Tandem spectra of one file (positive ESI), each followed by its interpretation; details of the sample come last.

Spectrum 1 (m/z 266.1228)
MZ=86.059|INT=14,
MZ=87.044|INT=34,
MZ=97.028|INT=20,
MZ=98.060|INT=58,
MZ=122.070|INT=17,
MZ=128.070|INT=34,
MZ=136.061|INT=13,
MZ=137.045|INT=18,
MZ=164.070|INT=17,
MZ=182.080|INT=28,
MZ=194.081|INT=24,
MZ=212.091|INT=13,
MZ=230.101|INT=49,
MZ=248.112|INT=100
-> Fragments: 248.112 C10H18NO6+, 98.060 C5H8NO+. The ion is C10H20NO7+. Likely class: Carboxylic acids and derivatives. RT 0.3 min.

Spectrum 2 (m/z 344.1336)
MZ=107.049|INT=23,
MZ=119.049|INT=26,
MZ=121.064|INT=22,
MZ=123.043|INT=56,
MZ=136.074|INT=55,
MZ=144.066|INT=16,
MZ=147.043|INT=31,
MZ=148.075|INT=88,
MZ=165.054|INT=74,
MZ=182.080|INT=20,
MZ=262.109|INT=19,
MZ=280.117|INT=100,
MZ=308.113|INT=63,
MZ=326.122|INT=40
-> Assigned ions: 308.113 C15H18NO6+, 280.117 C14H18NO5+, 165.054 C9H9O3+, 148.075 C9H10NO+. The ion is C15H22NO8+. RT 0.4 min.

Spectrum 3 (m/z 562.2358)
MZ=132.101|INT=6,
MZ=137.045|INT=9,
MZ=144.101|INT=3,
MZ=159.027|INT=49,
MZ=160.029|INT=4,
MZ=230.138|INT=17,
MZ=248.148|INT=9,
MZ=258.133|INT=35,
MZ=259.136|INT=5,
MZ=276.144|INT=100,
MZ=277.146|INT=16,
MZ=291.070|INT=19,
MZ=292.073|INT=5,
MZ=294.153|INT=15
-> No annotation. RT 0.5 min.

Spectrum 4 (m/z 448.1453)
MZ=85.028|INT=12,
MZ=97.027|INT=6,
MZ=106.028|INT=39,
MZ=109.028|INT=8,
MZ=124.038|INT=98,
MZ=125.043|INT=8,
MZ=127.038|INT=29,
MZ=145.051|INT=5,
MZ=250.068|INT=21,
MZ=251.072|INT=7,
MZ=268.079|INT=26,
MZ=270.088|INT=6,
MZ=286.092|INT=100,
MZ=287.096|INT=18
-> Assigned ions: 286.092 C12H16NO7+, 124.038 C6H6NO2+, 106.028 C6H4NO+. Ion C18H26NO12+, likely [M+H]+ of C18H25NO12; structure open. RT 1.0 min.
Possible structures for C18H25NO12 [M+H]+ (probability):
  O=C(OCC1OC(OC2(CO)OC(CO)C(O)C2O)C(O)C(O)C1O)c1cccnc1 (in silico): 0.16
  O=C(OCC1OC(OC2OC(CO)C(O)C(O)C2O)C(O)C(O)C1O)c1cccnc1 (in silico): 0.05
  something else: 0.79

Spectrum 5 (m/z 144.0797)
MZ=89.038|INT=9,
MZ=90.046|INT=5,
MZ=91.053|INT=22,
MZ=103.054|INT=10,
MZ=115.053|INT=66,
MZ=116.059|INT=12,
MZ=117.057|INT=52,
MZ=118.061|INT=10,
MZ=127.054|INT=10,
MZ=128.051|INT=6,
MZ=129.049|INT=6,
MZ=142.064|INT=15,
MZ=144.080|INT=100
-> Fragments: 127.054 C10H7+, 115.053 C9H7+, 103.054 C8H7+. The ion is C10H10N+. RT 2.1 min.

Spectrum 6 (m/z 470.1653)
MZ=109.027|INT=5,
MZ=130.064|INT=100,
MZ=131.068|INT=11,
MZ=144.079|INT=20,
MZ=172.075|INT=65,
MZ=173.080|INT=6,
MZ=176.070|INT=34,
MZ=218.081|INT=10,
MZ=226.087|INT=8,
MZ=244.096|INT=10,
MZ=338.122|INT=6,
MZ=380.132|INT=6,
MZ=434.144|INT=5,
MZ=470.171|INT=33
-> Fragment formulas: 176.070 C10H10NO2+, 172.075 C11H10NO+, 130.064 C9H8N+. Ion C21H28NO11+, likely [M+H]+ of C21H27NO11; structure open. RT 3.5 min.
Possible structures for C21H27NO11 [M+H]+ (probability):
  O=C(Cc1cn(C2OC(CO)C(O)C2O)c2ccccc12)OCC1OC(O)C(O)C(O)C1O (in silico): 0.09
  O=C(O)Cc1cn(C2OCC(O)C(O)C2OC2OC(CO)C(O)C(O)C2O)c2ccccc12: 0.04
  O=C(Cc1cn(C2OC(CO)C(O)C2O)c2ccccc12)OC1OC(CO)C(O)C(O)C1O (in silico): 0.03
  something else: 0.84

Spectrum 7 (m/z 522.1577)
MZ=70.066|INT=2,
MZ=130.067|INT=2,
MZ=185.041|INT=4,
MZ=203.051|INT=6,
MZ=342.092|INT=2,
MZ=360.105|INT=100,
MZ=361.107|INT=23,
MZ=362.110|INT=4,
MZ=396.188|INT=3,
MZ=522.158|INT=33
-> Peaks explained: 203.051 C6H12NaO6+, 185.041 C6H10NaO5+. Ion C22H29NNaO12+, likely [M+Na]+ of C22H29NO12; structure open. Likely class: Indoles and derivatives. RT 3.7 min.
Possible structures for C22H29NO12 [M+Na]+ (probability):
  O=C(Cc1c[nH]c2ccccc12)OC1C(O)C(O)C(O)C(OC2OC(CO)C(O)C(O)C2O)C1O: 0.08
  O=C(Cc1c[nH]c2ccccc12)OC1C(OC2(CO)OC(CO)C(O)C2O)OC(CO)C(O)C1O (in silico): 0.05
  O=C(Cc1c[nH]c2ccccc12)OCC1OC(OC2(CO)OC(CO)C(O)C2O)C(O)C(O)C1O: 0.05
  something else: 0.82

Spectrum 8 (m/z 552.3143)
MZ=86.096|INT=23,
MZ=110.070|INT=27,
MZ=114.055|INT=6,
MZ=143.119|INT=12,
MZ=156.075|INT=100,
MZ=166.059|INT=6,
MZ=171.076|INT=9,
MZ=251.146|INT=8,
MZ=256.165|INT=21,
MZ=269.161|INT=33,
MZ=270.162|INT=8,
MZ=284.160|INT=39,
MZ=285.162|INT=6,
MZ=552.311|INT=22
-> Assigned ions: 156.075 C6H10N3O2+, 110.070 C5H8N3+, 86.096 C5H12N+. Ion C25H42N7O7+, likely [M+H]+ of C25H41N7O7; structure open. RT 3.8 min.

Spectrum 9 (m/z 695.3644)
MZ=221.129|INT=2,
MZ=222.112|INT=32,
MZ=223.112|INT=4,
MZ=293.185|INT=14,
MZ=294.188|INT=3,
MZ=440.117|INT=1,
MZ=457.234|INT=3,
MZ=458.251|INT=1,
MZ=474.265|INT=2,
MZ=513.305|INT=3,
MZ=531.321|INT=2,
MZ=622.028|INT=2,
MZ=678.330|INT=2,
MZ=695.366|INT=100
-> Fragment formulas: 531.321 C33H43N2O4+, 474.265 C23H40NO9+, 293.185 C16H25N2O3+, 223.112 C16H15O+, 222.112 C12H16NO3+. Ion C37H51N4O9+, likely [M+H]+ of C37H50N4O9; structure open. RT 3.9 min.
Possible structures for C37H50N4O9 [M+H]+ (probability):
  NCCCN(CCCCN(CCCNC(=O)CCc1ccc(O)c(O)c1)C(=O)CCc1ccc(O)c(O)c1)C(=O)CCc1ccc(O)c(O)c1: 0.19
  O=C(CCc1ccc(O)c(O)c1)NCCCNCCCCN(CCCNC(=O)CCc1ccc(O)c(O)c1)C(=O)CCc1ccc(O)c(O)c1 (in silico): 0.19
  something else: 0.62

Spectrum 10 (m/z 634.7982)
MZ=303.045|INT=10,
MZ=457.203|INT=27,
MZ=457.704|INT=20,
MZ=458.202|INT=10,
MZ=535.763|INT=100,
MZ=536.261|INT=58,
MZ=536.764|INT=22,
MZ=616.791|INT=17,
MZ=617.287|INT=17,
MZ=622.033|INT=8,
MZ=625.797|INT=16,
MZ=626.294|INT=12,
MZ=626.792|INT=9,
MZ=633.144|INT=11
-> Unknown. RT 4.0 min.

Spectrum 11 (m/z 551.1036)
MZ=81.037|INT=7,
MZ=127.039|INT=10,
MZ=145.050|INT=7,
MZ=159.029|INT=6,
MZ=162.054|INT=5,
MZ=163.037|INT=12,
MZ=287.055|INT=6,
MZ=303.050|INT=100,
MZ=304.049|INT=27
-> Peaks explained: 303.050 C15H11O7+, 127.039 C6H7O3+. C24H22O15, seen as [M+H]+. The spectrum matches Quercetin 3-O-malonylglucoside, c1cc(-c2oc3cc(O)cc(O)c3c(=O)c2OC2OC(COC(=O)CC(=O)O)C(O)C(O)C2O)cc(O)c1O (MSI level 2). Regioisomers cannot be ruled out by MS2. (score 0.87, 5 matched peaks). RT 4.1 min.

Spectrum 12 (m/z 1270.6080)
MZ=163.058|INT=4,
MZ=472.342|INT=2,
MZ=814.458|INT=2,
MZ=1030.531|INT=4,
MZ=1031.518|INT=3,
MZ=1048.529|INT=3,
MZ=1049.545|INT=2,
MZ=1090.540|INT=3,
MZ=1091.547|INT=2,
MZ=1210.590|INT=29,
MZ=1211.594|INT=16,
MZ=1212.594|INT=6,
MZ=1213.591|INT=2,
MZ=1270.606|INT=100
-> Peaks explained: 1211.594 C57H95O27+, 1031.518 C47H83O24+, 163.058 C6H11O5+. The ion is C58H96NO29+. RT 4.2 min.

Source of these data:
Source given for the study: food metagenome
MS platform: maXis
Preparation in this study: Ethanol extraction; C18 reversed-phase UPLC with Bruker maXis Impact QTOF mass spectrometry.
Run details: extract: ethanol; material: food; method: C18 RP-UPLC, Bruker maXis Impact QTOF
Study: ONR - Human Diet - QTOF
